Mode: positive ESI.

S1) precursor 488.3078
79.055   5% C6H7+; 81.071   26% C6H9+; 83.086   3%; 87.045   20% C4H7O2+; 89.060   100% C4H9O2+; 95.050   4%; 99.045   5% C5H7O2+; 99.081   35% C6H11O+; 103.040   4% C4H7O3+; 107.071   3%; 107.086   3%; 109.065   5% C7H9O+; 113.097   5% C7H13O+; 117.055   79% C5H9O3+; 123.081   3%; 125.060   4% C7H9O2+; 127.076   5% C7H11O2+; 131.070   4%; 133.086   77% C6H13O3+; 135.081   4%; 143.107   28% C8H15O2+; 151.076   3%; 151.097   4% C6H15O4+; 161.081   5% C7H13O4+; 167.071   3%; 171.102   9% C9H15O3+; 175.076   4%; 177.112   16% C8H17O4+; 187.133   16% C10H19O3+; 195.065   4%; 231.160   6% C12H23O4+; 283.176   4%; 357.133   4%; 417.155   3%; 453.131   3%; 471.282   18% C21H43O11+ loss of NH3
-> Ion C21H46NO11+, likely [M+NH4]+ of C21H42O11; structure open. Confidence 0.96. Observed at 226 s.

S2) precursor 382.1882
81.071   25% C6H9+; 89.060   51% C4H9O2+; 99.045   63% C5H7O2+; 99.081   29% C6H11O+; 159.081   17% C11H11O+; 171.102   37% C9H15O3+; 173.097   18% C12H13O+; 185.096   16% C13H13O+; 199.113   16% C14H15O+; 215.107   20% C14H15O2+; 227.107   18%; 241.087   18%; 241.124   28% C16H17O2+; 255.139   21% C17H19O2+; 259.133   19% C16H19O3+; 269.118   24% C17H17O3+; 273.113   21% C16H17O4+; 273.149   20% C17H21O3+; 283.133   26% C18H19O3+ loss of CH9NO4; 287.128   33% C17H19O4+ loss of C2H9NO3; 301.107   17% C17H17O5+ loss of C2H11NO2; 301.144   56% C18H21O4+ loss of CH7NO3; 301.180   18%; 305.140   22% C17H21O5+ loss of C2H7NO2; 315.124   18% C18H19O5+ loss of CH9NO2; 319.118   25% C17H19O6+ loss of C2H9NO; 319.155   52% C18H23O5+ loss of CH5NO2; 329.139   56% C19H21O5+ loss of 2 H2O + NH3; 329.176   28%; 333.134   18% C18H21O6+ loss of CH7NO; 347.112   40%; 347.149   100% C19H23O6+ loss of H2O + NH3; 347.191   26%; 347.207   31%; 365.123   27%; 365.161   65% C19H25O7+ loss of NH3
-> Ion C19H28NO7+, likely [M+NH4]+ of C19H24O7; structure open. Confidence 0.93. Observed at 228 s.

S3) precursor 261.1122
105.071   1%; 107.086   1%; 133.102   1%; 143.086   1%; 145.101   2%; 157.102   1%; 159.081   2%; 159.117   2%; 169.101   2%; 173.096   2%; 173.132   2%; 175.039   1%; 176.047   11% C10H8O3+•; 187.076   1%; 187.111   3%; 189.055   2%; 191.071   1%; 198.149   6%; 201.091   3%; 201.128   2%; 204.042   100% C11H8O4+•; 215.071   1%; 215.105   3%; 215.143   1%; 218.057   3%; 219.066   44% C12H11O4+ loss of C3H6; 219.101   1%; 229.086   1%; 231.065   4%; 233.081   5% C13H13O4+ loss of C2H4; 233.117   1%; 243.065   1%; 243.100   3%; 243.138   1%; 246.088   2%; 261.112   39% precursor
-> The ion is C15H17O4+. Confidence 1.00. Observed at 228 s.

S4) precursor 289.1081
107.086   2%; 123.117   1%; 131.049   1%; 153.091   1%; 175.039   1%; 176.047   11% C10H8O3+•; 201.091   1%; 204.042   100% C11H8O4+•; 207.065   1%; 215.107   1%; 218.058   3%; 219.066   46% C12H11O4+ loss of C4H6O; 229.085   3%; 229.121   1%; 231.065   4%; 233.046   1%; 233.081   5% C13H13O4+ loss of C3H4O; 235.060   2%; 243.100   2%; 243.140   1%; 246.089   2%; 247.097   1%; 261.112   34% C15H17O4+ loss of CO; 271.064   2%; 271.097   3%; 271.133   1%; 289.108   6% precursor
-> The ion is C16H17O5+. Confidence 0.99. Observed at 229 s.

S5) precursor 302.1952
81.071   3%; 83.086   2%; 93.070   2%; 95.086   3%; 97.102   2%; 107.086   7% C8H11+; 109.102   2%; 119.086   4%; 121.101   5% C9H13+; 123.081   2%; 133.101   3%; 135.081   3%; 139.075   3%; 147.081   4%; 149.133   2%; 161.096   3%; 163.112   2%; 165.091   24% C10H13O2+; 175.076   2%; 175.148   14% C13H19+; 177.164   4% C13H21+; 179.107   3%; 181.123   4%; 185.133   4% C14H17+; 193.086   8%; 203.143   62% C14H19O+ loss of CH9NO4; 209.117   4% C12H17O3+ loss of C3H11NO2; 211.097   16%; 221.118   2%; 221.154   41% C14H21O2+ loss of CH7NO3; 227.128   3%; 231.138   17% C15H19O2+ loss of H9NO3; 249.149   65% C15H21O3+ loss of 2 H2O + NH3; 267.159   100% C15H23O4+ loss of H2O + NH3; 285.134   2%; 285.170   3%
-> The ion is C15H28NO5+. Confidence 1.00. Observed at 230 s.

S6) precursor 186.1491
79.055   5% C6H7+; 81.071   6% C6H9+; 83.086   2%; 84.045   1%; 84.082   1%; 86.061   2%; 91.055   26% C7H7+ loss of C3H13NO2; 93.070   26% C7H9+ loss of C3H11NO2; 95.050   5% C6H7O+ loss of C4H13NO; 95.086   80% C7H11+ loss of C3H9NO2; 98.061   1%; 100.076   5% C5H10NO+ loss of C5H10O; 107.086   3%; 108.081   2%; 109.065   3%; 109.102   81% C8H13+ loss of C2H7NO2; 111.081   3%; 112.076   4%; 112.112   6% C7H14N+ loss of C3H6O2; 117.070   1%; 119.086   52% C9H11+ loss of CH9NO2; 124.112   3%; 125.096   1%; 126.092   1%; 134.097   17% C9H12N+ loss of CH8O2; 136.112   11% C9H14N+ loss of CH6O2; 137.096   93% C9H13O+ loss of CH7NO; 154.123   34% C9H16NO+ loss of CH4O; 155.107   1%; 169.123   2%; 186.149   100% precursor
-> The ion is C10H20NO2+. Confidence 1.00. Observed at 231 s.

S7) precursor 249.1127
105.070   18% C8H9+; 107.086   10% C8H11+; 115.076   33% C6H11O2+; 117.055   14% C5H9O3+; 119.050   10% C8H7O+; 119.086   20% C9H11+; 133.101   19% C10H13+; 135.080   12% C9H11O+; 143.085   14% C11H11+; 145.101   17% C11H13+; 147.044   11% C9H7O2+; 147.080   19% C10H11O+; 147.117   11% C11H15+; 157.101   20% C12H13+ loss of C2H4O4; 159.117   12% C12H15+ loss of C2H2O4; 161.097   32% C11H13O+ loss of C3H4O3; 161.133   10% C12H17+ loss of C2O4; 171.118   13% C13H15+ loss of CH2O4; 173.097   12% C12H13O+ loss of C2H4O3; 175.076   16% C11H11O2+ loss of C3H6O2; 175.112   20% C12H15O+ loss of C2H2O3; 177.055   69% C10H9O3+ loss of C4H8O; 185.097   13% C13H13O+ loss of CH2O2 + H2O; 185.133   18%; 189.055   15% C11H9O3+ loss of C3H8O; 189.091   30% C12H13O2+ loss of C2H4O2; 189.128   27%; 191.107   10% C12H15O2+ loss of C2H2O2; 195.066   10% C10H11O4+ loss of C4H6; 203.107   27% C13H15O2+ loss of CH2O2; 203.143   34%; 205.087   13% C12H13O3+ loss of C2H4O; 213.127   10%; 231.102   56% C14H15O3+ loss of H2O; 231.138   42%; 249.113   100% precursor
-> The ion is C14H17O4+. Confidence 0.99. Observed at 236 s.

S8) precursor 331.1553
83.050   16% C5H7O+; 95.086   15% C7H11+; 105.070   14% C8H9+; 107.086   16% C8H11+; 135.081   15% C9H11O+; 157.102   16% C12H13+; 161.097   19% C11H13O+; 171.117   18% C13H15+; 173.096   16% C12H13O+; 175.076   15% C11H11O2+; 177.091   16% C11H13O2+; 197.097   16% C14H13O+; 211.113   15% C15H15O+; 215.107   16% C14H15O2+; 225.092   24% C15H13O2+; 225.129   20% C16H17O+; 239.107   21% C16H15O2+ loss of C3H8O3; 239.144   15% C17H19O+ loss of C2H4O4; 243.102   21% C15H15O3+ loss of C4H8O2; 243.139   16% C16H19O2+ loss of C3H4O3; 250.152   15%; 253.124   15% C17H17O2+ loss of C2H6O3; 267.102   16% C17H15O3+ loss of C2H8O2; 267.138   21% C18H19O2+ loss of CH2O2 + H2O; 271.098   22% C16H15O4+ loss of C3H8O; 271.135   20% C17H19O3+ loss of C2H4O2; 278.147   15%; 285.114   20% C17H17O4+ loss of C2H6O; 285.150   27% C18H21O3+ loss of CH2O2; 295.133   18% C19H19O3+ loss of 2 H2O; 296.158   16%; 313.071   18%; 313.112   38%; 313.144   46% C19H21O4+ loss of H2O; 313.181   18%; 331.155   100% precursor
-> The ion is C19H23O5+. Confidence 1.00. Observed at 236 s.

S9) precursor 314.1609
105.070   15% C8H9+; 119.086   17% C9H11+; 145.102   17% C11H13+; 147.117   36% C11H15+; 149.097   12% C10H13O+; 159.081   13% C11H11O+; 159.117   21% C12H15+; 173.096   23%; 175.112   17% C12H15O+; 177.091   20% C11H13O2+; 177.128   12% C12H17O+; 179.107   12% C11H15O2+; 187.112   12% C13H15O+; 191.107   29% C12H15O2+; 198.113   14% C10H16NO3+; 201.128   22% C14H17O+; 205.123   41% C13H17O2+; 207.138   13% C13H19O2+; 215.108   14% C14H15O2+ loss of CH9NO4; 216.124   13% C10H18NO4+ loss of C5H6O2; 219.102   33% C13H15O3+ loss of C2H9NO3; 219.138   22% C14H19O2+ loss of CH5NO4; 223.134   12% C13H19O3+ loss of C2H5NO3; 233.118   49% C14H17O3+ loss of CH7NO3; 233.153   25%; 237.113   33% C13H17O4+ loss of C2H7NO2; 247.097   25% C14H15O4+ loss of CH9NO2; 247.133   15%; 251.128   92% C14H19O4+ loss of CH5NO2; 261.113   30% C15H17O4+ loss of 2 H2O + NH3; 261.148   22%; 265.108   24% C14H17O5+ loss of CH7NO; 279.123   100% C15H19O5+ loss of H2O + NH3; 279.159   36%; 297.134   85% C15H21O6+ loss of NH3; 297.170   15%
-> Ion C15H24NO6+, likely [M+NH4]+ of C15H20O6; structure open. Confidence 0.92. Observed at 236 s.

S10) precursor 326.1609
119.086   11% C9H11+; 157.102   16% C12H13+; 159.118   16% C12H15+; 161.097   15% C11H13O+; 175.113   16% C12H15O+; 185.097   11% C13H13O+; 187.113   14% C13H15O+; 189.092   15% C12H13O2+; 193.087   11% C11H13O3+; 203.107   31% C13H15O2+; 203.144   12% C14H19O+; 205.122   19% C13H17O2+; 217.123   21% C14H17O2+; 221.119   13% C13H17O3+; 227.145   12%; 231.102   44% C14H15O3+ loss of C2H9NO3; 231.137   20%; 245.118   29% C15H17O3+ loss of CH7NO3; 245.155   22%; 247.134   11% C15H19O3+ loss of CH5NO3; 249.112   27% C14H17O4+ loss of C2H7NO2; 249.148   18% C15H21O3+ loss of CH3NO3; 259.099   11% C15H15O4+ loss of CH9NO2; 262.153   10%; 263.129   65% C15H19O4+ loss of CH5NO2; 263.165   13%; 273.115   18% C16H17O4+ loss of 2 H2O + NH3; 273.149   22%; 277.109   19% C15H17O5+ loss of CH7NO; 291.088   12%; 291.124   68% C16H19O5+ loss of H2O + NH3; 291.160   50%; 309.098   10%; 309.135   100% C16H21O6+ loss of NH3; 309.171   37%; 326.162   14% precursor
-> Ion C16H24NO6+, likely [M+NH4]+ of C16H20O6; structure open. Confidence 0.99. Observed at 238 s.

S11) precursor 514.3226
79.055   5% C6H7+; 81.071   13% C6H9+; 83.086   4% C6H11+; 87.045   13% C4H7O2+; 89.060   69% C4H9O2+; 95.086   4%; 97.065   3%; 99.045   100% C5H7O2+; 99.081   29% C6H11O+; 105.071   3%; 107.086   3%; 109.066   5% C7H9O+; 117.055   8% C5H9O3+; 119.086   3%; 121.102   4% C9H13+; 123.081   4%; 125.060   3%; 131.071   4%; 133.086   48% C6H13O3+; 137.060   4%; 143.071   4% C7H11O3+; 143.108   12% C8H15O2+; 149.097   3%; 153.055   3%; 153.091   3%; 159.081   3%; 177.113   11% C8H17O4+; 187.076   3%; 187.133   5% C10H19O3+; 193.086   3%; 215.129   7% C11H19O4+; 231.104   3%; 259.155   9% C13H23O5+; 303.180   11%; 347.207   8%; 497.296   10% C23H45O11+ loss of NH3
-> Ion C23H48NO11+, likely [M+NH4]+ of C23H44O11; structure open. Confidence 0.94. Observed at 240 s.

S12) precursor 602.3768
79.055   2%; 81.071   8% C6H9+; 83.086   2%; 87.045   10% C4H7O2+; 89.060   62% C4H9O2+; 99.045   100% C5H7O2+; 99.081   18% C6H11O+; 103.076   1%; 107.071   1%; 107.086   1%; 113.097   2%; 117.055   5% C5H9O3+; 125.096   1%; 131.071   2%; 133.086   42% C6H13O3+; 143.071   2%; 143.107   5% C8H15O2+; 151.096   2%; 161.081   2%; 175.097   2%; 177.113   11% C8H17O4+; 187.133   4% C10H19O3+; 195.123   3%; 205.108   2%; 215.128   6% C11H19O4+; 231.124   1%; 231.160   2%; 239.149   2%; 259.154   2%; 275.187   1%; 283.175   1%; 303.182   5% C15H27O6+; 347.207   4%; 391.233   2%; 435.258   2%; 585.348   7% C27H53O13+ loss of NH3
-> Ion C27H56NO13+, likely [M+NH4]+ of C27H52O13; structure open. Confidence 1.00. Observed at 243 s.

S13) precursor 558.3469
79.055   2%; 81.071   7% C6H9+; 83.050   1%; 83.086   2%; 87.045   8% C4H7O2+; 89.060   42% C4H9O2+; 95.050   1%; 99.045   100% C5H7O2+; 99.081   15% C6H11O+; 103.076   1%; 113.060   1%; 113.097   2%; 115.039   1%; 117.055   11% C5H9O3+; 131.071   2%; 133.086   29% C6H13O3+; 135.080   1%; 137.060   2%; 141.091   1%; 143.070   2%; 143.107   10% C8H15O2+; 151.097   2%; 161.082   4%; 177.112   6% C8H17O4+; 187.133   3%; 189.091   1%; 195.123   2%; 215.128   2%; 231.160   2%; 239.149   1%; 249.134   1%; 259.156   1%; 303.180   2%; 347.207   2%; 391.233   1%; 541.320   7%
-> The ion is C25H52NO12+. Confidence 1.00. Observed at 244 s.

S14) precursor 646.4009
79.055   1%; 81.071   7% C6H9+; 83.086   1%; 87.045   11% C4H7O2+; 89.060   58% C4H9O2+; 99.045   100% C5H7O2+; 99.081   19% C6H11O+; 113.097   2%; 117.055   6% C5H9O3+; 125.097   1%; 131.071   3%; 133.086   44% C6H13O3+; 141.092   1%; 143.070   4% C7H11O3+; 143.107   6% C8H15O2+; 151.097   2%; 161.082   1%; 167.070   1%; 175.098   1%; 177.112   9% C8H17O4+; 187.134   4%; 195.123   2%; 215.128   8% C11H19O4+; 221.137   1%; 231.123   2%; 231.160   3%; 239.149   2%; 259.154   2%; 283.175   2%; 303.182   3%; 347.207   2%; 391.234   3%; 435.261   1%; 479.286   1%; 629.375   4%
-> Ion C29H60NO14+, likely [M+NH4]+ of C29H56O14; structure open. Confidence 0.99. Observed at 245 s.
Candidates for C29H56O14 [M+NH4]+, with the chance of each: C#CCOCCOCCOCCOCCOCCOCCOCCOCCOCCOCCOCCOCCOCCO, p=21%; none of these, p=79%

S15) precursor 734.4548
81.071   7% C6H9+; 85.065   2%; 87.045   11% C4H7O2+; 89.060   59% C4H9O2+; 95.050   2%; 99.045   100% C5H7O2+; 99.081   13% C6H11O+; 113.096   3%; 117.055   4%; 131.071   4%; 133.086   44% C6H13O3+; 143.071   3%; 143.107   5% C8H15O2+; 177.112   9% C8H17O4+; 187.133   4%; 195.124   2%; 215.129   2%; 231.124   3%; 231.162   2%; 297.270   2%; 479.285   2%
-> Ion C33H68NO16+, likely [M+NH4]+ of C33H64O16; structure open. Confidence 0.97. Observed at 247 s.

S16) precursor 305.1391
123.081   12% C8H11O+; 145.101   14% C11H13+; 157.101   19% C12H13+; 159.117   14% C12H15+; 161.097   13% C11H13O+; 171.117   20% C13H15+; 173.097   16% C12H13O+; 185.096   18% C13H13O+; 189.091   15% C12H13O2+; 199.112   19% C14H15O+; 201.091   13% C13H13O2+; 203.106   20%; 213.091   15% C14H13O2+ loss of C3H8O3; 213.127   21% C15H17O+ loss of C2H4O4; 217.050   21% C12H9O4+ loss of C5H12O; 217.122   19% C14H17O2+ loss of C3H4O3; 227.071   13% C14H11O3+ loss of C3H10O2; 227.107   19% C15H15O2+ loss of C2H6O3; 227.144   13% C16H19O+ loss of CH2O4; 231.066   13% C13H11O4+ loss of C4H10O; 231.102   23% C14H15O3+ loss of C3H6O2; 231.139   15% C15H19O2+ loss of C2H2O3; 241.122   17% C16H17O2+ loss of CH2O2 + H2O; 241.159   14%; 244.073   49% C14H12O4+•; 245.082   15% C14H13O4+ loss of C3H8O; 245.117   32%; 245.153   19%; 259.097   45% C15H15O4+ loss of C2H6O; 259.134   23% C16H19O3+ loss of CH2O2; 259.169   19%; 273.076   13%; 287.092   23%; 287.128   42% C17H19O4+ loss of H2O; 287.165   29%; 305.138   100% precursor
-> The ion is C17H21O5+. Confidence 0.99. Observed at 251 s.

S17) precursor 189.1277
79.055   1%; 81.071   2% C6H9+; 91.055   3% C7H7+ loss of C6H10O; 105.070   6% C8H9+ loss of C5H8O; 117.070   2% C9H9+ loss of C4H8O; 119.086   21% C9H11+ loss of C4H6O; 121.065   3% C8H9O+ loss of C5H8; 128.062   1%; 129.070   4% C10H9+ loss of C3H8O; 131.086   4% C10H11+ loss of C3H6O; 133.064   2%; 133.101   17% C10H13+ loss of C3H4O; 137.040   1%; 143.086   6% C11H11+ loss of C2H6O; 145.064   2%; 145.101   5% C11H13+ loss of C2H4O; 146.072   2%; 147.081   41% C10H11O+ loss of C3H6; 147.117   4% C11H15+ loss of C2H2O; 148.883   1%; 156.094   5% C12H12+•; 159.081   2% C11H11O+ loss of C2H6; 160.088   3%; 161.060   3%; 161.096   11% C11H13O+ loss of C2H4; 161.133   4% C12H17+ loss of CO; 171.045   2%; 171.081   3%; 171.117   11% C13H15+ loss of H2O; 174.067   2%; 174.104   4%; 189.128   100% precursor
-> The ion is C13H17O+. Confidence 1.00. Observed at 255 s.

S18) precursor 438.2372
83.050   4% C5H7O+; 109.065   2%; 111.045   14% C6H7O2+; 123.081   2%; 127.076   2%; 129.055   3%; 135.081   3%; 137.060   3%; 143.070   4% C7H11O3+; 151.076   23% C9H11O2+; 155.071   44% C8H11O3+; 161.081   3%; 163.076   4%; 165.091   3%; 173.081   16% C8H13O4+; 177.092   4% C11H13O2+; 181.086   15% C10H13O3+; 187.097   100% C9H15O4+; 189.092   3%; 217.106   15%; 261.134   20% C12H21O6+; 325.145   3%; 329.139   3%; 343.155   4%; 357.170   4%; 357.208   2%; 359.173   3%; 370.177   4%; 371.149   2%; 375.181   4%; 385.156   4%; 385.206   8%; 389.176   3%; 403.168   7%; 403.213   5%; 421.188   4%
-> Ion C19H36NO10+, likely [M+NH4]+ of C19H32O10; structure open. Confidence 0.95. Observed at 257 s.

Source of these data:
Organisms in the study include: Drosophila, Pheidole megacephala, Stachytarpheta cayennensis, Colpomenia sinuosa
Acquired on: Q Exactive
Sample: extract: methanol (100%); material: seawater dissolved organic matter; latitude and longitude as deposited: 21.59 N, 157.96 W; method: C18 reverse phase, positive mode, Q Exactive
Study: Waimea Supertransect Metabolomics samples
